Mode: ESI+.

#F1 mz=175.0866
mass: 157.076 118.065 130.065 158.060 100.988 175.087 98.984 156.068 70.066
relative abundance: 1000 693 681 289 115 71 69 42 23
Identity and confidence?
Ion C10H11N2O+, likely [M+H]+ of C10H10N2O; structure open. Confidence 1.00. Retention 5.2 min.
Chance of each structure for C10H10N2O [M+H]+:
2-amino-1-(1H-indol-3-yl)ethanone, NCC(=O)c1c[nH]c2ccccc12 (33%)
something else (67%)
Annotated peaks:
175.087 C10H11N2O+ precursor
158.060 C10H8NO+ loss of NH3
157.076 C10H9N2+ loss of H2O
130.065 C9H8N+ loss of CH3NO
118.065 C8H8N+ loss of C2H3NO

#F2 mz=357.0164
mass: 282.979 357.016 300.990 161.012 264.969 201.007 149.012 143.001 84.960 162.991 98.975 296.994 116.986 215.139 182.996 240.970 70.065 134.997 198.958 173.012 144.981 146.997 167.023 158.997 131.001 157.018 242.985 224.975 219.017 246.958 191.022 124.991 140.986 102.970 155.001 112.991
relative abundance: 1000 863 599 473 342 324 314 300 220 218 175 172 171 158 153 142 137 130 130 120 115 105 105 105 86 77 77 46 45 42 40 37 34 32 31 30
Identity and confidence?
No confident match or formula. Retention 5.3 min.

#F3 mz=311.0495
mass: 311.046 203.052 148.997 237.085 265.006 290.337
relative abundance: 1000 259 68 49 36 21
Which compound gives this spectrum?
Not annotated. Retention 5.4 min.

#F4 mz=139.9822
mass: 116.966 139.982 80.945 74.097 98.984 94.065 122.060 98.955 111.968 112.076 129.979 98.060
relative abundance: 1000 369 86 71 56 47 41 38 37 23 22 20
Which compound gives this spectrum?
No annotation. Retention 5.4 min.

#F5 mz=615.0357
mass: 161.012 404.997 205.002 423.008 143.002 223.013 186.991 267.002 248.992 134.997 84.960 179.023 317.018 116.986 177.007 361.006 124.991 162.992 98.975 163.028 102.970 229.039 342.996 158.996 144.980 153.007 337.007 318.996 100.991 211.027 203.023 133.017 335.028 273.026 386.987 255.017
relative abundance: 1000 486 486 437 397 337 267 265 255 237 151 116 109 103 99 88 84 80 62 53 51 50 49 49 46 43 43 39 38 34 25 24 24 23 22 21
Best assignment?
Unassigned. Retention 5.9 min.

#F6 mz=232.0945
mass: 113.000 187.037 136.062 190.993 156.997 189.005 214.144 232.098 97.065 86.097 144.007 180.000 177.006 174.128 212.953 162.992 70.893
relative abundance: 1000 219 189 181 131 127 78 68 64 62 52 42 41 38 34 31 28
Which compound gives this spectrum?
The ion is C11H15NNaO3+. This ion alone may not settle the call. Confidence 0.97. Retention 6.1 min.
Annotated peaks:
187.037 C9H8NaO3+ loss of C2H7N
97.065 C6H9O+ loss of C5H6NNaO2
86.097 C5H12N+ loss of C6H3NaO3

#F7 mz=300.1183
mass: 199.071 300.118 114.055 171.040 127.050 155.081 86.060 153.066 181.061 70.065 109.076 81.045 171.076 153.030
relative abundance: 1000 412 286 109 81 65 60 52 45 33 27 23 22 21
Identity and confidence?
Ion C12H18N3O6+, likely [M+H]+ of C12H17N3O6; structure open. Class: Carboxylic acids and derivatives. Confidence 0.89. Retention 6.1 min.
Annotated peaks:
300.118 C12H18N3O6+ precursor
199.071 C8H11N2O4+ loss of C4H7NO2
181.061 C8H9N2O3+ loss of C4H9NO3
171.040 C6H7N2O4+ loss of C6H11NO2
155.081 C7H11N2O2+ loss of C5H7NO4
153.066 C7H9N2O2+ loss of C5H9NO4
127.050 C5H7N2O2+ loss of C7H11NO4
114.055 C5H8NO2+ loss of C7H10N2O4
86.060 C4H8NO+

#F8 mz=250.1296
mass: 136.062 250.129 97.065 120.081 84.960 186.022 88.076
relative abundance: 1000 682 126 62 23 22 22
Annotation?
The ion is C11H16N5O2+. Confidence 0.98. Retention 6.5 min.
Annotated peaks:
250.129 C11H16N5O2+ precursor
136.062 C5H6N5+ loss of C6H10O2
120.081 C8H10N+ loss of C3H6N4O2
97.065 C6H9O+ loss of C5H7N5O

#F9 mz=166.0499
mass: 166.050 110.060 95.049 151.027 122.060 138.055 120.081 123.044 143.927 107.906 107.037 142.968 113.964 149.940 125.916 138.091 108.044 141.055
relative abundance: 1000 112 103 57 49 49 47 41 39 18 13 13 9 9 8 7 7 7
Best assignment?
Ion C8H8NO3+, likely [M+H]+ of C8H7NO3; structure open. Confidence 0.86. Retention 6.6 min.
Chance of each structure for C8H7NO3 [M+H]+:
Coixol, COc1ccc2nc(O)oc2c1 (45%)
5-methoxy-3H-1,3-benzoxazol-2-one, COc1ccc2oc(=O)[nH]c2c1 (11%)
something else (44%)
Annotated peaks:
166.050 C8H8NO3+ precursor
151.027 C7H5NO3+•
138.055 C7H8NO2+ loss of CO
123.044 C7H7O2+ loss of HNCO
122.060 C7H8NO+ loss of CO2
110.060 C6H8NO+ loss of C2O2
108.044 C6H6NO+ loss of C2H2O2
107.037 C6H5NO+•
95.049 C6H7O+ loss of C2HNO2

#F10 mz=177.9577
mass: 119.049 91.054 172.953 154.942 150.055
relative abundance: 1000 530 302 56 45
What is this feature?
Not annotated. Retention 7.1 min.

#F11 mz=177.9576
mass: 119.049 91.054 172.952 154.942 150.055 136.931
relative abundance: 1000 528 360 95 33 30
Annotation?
Unknown. Retention 7.3 min.

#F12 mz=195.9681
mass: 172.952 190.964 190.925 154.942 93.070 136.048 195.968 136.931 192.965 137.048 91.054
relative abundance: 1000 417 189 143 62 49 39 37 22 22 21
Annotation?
Unknown. Retention 7.3 min.

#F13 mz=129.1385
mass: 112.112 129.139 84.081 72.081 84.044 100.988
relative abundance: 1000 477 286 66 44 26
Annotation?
The ion is C7H17N2+. Class: Organonitrogen compounds. Possibly formed in the source. Confidence 1.00. Retention 7.4 min.
Annotated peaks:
129.139 C7H17N2+ precursor
112.112 C7H14N+ loss of NH3
84.081 C5H10N+ loss of C2H7N
72.081 C4H10N+ loss of C3H7N

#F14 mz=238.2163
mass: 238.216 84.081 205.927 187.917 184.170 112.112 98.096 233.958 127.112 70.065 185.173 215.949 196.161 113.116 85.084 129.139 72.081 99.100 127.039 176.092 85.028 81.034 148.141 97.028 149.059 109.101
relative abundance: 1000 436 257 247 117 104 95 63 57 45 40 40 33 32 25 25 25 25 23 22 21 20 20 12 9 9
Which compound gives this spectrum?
The ion is C15H28NO+. This ion alone may not settle the call. Confidence 0.95. Retention 7.4 min.
Annotated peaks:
238.216 C15H28NO+ precursor
184.170 C11H22NO+ loss of C4H6
127.112 C8H15O+ loss of C7H13N
112.112 C7H14N+ loss of C8H14O
98.096 C6H12N+ loss of C9H16O
84.081 C5H10N+ loss of C10H18O
81.034 C5H5O+ loss of C10H23N
72.081 C4H10N+ loss of C11H18O
70.065 C4H8N+ loss of C11H20O

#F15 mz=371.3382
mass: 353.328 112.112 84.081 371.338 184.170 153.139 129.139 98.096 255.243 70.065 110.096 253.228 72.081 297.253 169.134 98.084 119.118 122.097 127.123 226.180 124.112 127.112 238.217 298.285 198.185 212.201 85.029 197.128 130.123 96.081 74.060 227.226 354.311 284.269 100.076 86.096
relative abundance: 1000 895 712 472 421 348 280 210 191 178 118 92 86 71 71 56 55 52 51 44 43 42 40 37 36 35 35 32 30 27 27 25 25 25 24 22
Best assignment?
Ion C20H43N4O2+, likely [M+H]+ of C20H42N4O2; structure open. Confidence 0.94. Retention 7.4 min.
Annotated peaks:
371.338 C20H43N4O2+ precursor
353.328 C20H41N4O+ loss of H2O
297.253 C17H33N2O2+ loss of C3H10N2
255.243 C15H31N2O+ loss of C5H12N2O
253.228 C15H29N2O+ loss of C5H14N2O
238.217 C15H28NO+ loss of C5H15N3O
226.180 C13H24NO2+ loss of C7H19N3
184.170 C11H22NO+ loss of C9H21N3O
169.134 C9H17N2O+
153.139 C9H17N2+
129.139 C7H17N2+
127.123 C7H15N2+
127.112 C8H15O+
124.112 C8H14N+
122.097 C8H12N+
119.118 C5H15N2O+
112.112 C7H14N+
110.096 C7H12N+
98.096 C6H12N+
84.081 C5H10N+
72.081 C4H10N+
70.065 C4H8N+

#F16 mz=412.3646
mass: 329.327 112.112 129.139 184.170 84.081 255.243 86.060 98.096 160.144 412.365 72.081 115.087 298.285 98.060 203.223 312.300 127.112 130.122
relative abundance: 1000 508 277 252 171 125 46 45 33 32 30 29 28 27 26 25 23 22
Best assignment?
The ion is C22H46N5O2+. This ion alone may not settle the call. Confidence 0.92. Retention 7.5 min.
Annotated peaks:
412.365 C22H46N5O2+ precursor
329.327 C18H41N4O+ loss of C4H5NO
255.243 C15H31N2O+ loss of C7H15N3O
184.170 C11H22NO+
129.139 C7H17N2+
112.112 C7H14N+
98.096 C6H12N+
86.060 C4H8NO+
84.081 C5H10N+

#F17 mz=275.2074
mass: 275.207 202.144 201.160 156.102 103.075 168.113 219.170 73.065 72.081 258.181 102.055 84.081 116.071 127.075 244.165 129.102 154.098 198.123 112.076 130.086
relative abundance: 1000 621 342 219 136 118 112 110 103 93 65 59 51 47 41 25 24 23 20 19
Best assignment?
Ion C12H27N4O3+, likely [M+H]+ of C12H26N4O3; structure open. Class: Carboxylic acids and derivatives. Confidence 0.83. Retention 7.6 min.
Annotated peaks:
275.207 C12H27N4O3+ precursor
258.181 C12H24N3O3+ loss of NH3
244.165 C11H22N3O3+ loss of CH5N
219.170 C10H23N2O3+ loss of C2H4N2
202.144 C10H20NO3+ loss of C2H7N3
201.160 C10H21N2O2+ loss of C2H6N2O
156.102 C8H14NO2+ loss of C4H13N3O
129.102 C6H13N2O+ loss of C6H14N2O2
127.075 C7H11O2+ loss of C5H16N4O
116.071 C5H10NO2+ loss of C7H17N3O
103.075 C5H11O2+ loss of C7H16N4O
102.055 C4H8NO2+ loss of C8H19N3O
84.081 C5H10N+ loss of C7H17N3O3
73.065 C4H9O+
72.081 C4H10N+

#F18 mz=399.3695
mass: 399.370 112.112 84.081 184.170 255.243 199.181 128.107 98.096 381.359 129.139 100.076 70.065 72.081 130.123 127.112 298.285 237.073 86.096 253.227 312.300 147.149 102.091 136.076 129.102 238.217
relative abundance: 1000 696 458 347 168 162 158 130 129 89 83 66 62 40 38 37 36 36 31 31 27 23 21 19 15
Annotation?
Ion C22H47N4O2+, likely [M+H]+ of C22H46N4O2; structure open. Confidence 0.75. Retention 7.6 min.
Annotated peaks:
399.370 C22H47N4O2+ precursor
381.359 C22H45N4O+ loss of H2O
312.300 C18H38N3O+ loss of C4H9NO
298.285 C17H36N3O+ loss of C5H11NO
255.243 C15H31N2O+ loss of C7H16N2O
253.227 C15H29N2O+ loss of C7H18N2O
199.181 C11H23N2O+
184.170 C11H22NO+
130.123 C7H16NO+
129.139 C7H17N2+
128.107 C7H14NO+
127.112 C8H15O+
112.112 C7H14N+
100.076 C5H10NO+
98.096 C6H12N+
86.096 C5H12N+
84.081 C5H10N+
72.081 C4H10N+
70.065 C4H8N+

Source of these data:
Organism: Solanum lycopersicum
Instrument: Q Exactive
Study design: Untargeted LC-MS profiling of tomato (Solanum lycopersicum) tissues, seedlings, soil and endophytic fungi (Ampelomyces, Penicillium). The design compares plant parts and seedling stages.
Sample: material: Seedling; extract: methanol-water (1:1); method: Scherzo column, positive ESI, Q Exactive; time: 48h
Study: Tomato Endophyte Positive Mode
